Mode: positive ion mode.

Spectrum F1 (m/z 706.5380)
intense, over 30%:
184.076
moderate, 10 to 30%:
706.538 [C38H77NO8P+ precursor]
faint, up to 10%:
91.055; 121.028; 163.111; 185.083 [C9H13O4+]; 219.173; 304.069; 332.198; 407.146; 460.960; 483.356; 495.788; 504.353; 531.276; 547.525; 573.224; 576.043
Level 3: PC 30:0 | C38H76NO8P | [M+H]+. Only the total of carbons and double bonds is known. Elutes at 6.9 min.

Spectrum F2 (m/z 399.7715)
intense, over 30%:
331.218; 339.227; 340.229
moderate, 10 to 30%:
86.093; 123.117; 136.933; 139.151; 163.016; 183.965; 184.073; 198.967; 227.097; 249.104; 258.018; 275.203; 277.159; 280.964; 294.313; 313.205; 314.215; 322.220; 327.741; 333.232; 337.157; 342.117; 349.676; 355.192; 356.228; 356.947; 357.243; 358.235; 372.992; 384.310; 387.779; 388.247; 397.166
Unassigned. Elutes at 7.1 min.

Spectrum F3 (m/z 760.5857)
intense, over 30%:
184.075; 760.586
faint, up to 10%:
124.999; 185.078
Likely formula C42H82NO8P ([M+H]+, ion C42H83NO8P+). Likely class: Glycerophospholipids. Estimated probability 0.96. Elutes at 7.1 min.

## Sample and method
Organism: Mus musculus
Acquired on: maXis
Study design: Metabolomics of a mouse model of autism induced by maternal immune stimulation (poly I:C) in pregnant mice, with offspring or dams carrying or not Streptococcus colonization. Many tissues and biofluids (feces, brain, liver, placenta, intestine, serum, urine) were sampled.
Treatment: saline, Streptococcus
Material: brain
Title: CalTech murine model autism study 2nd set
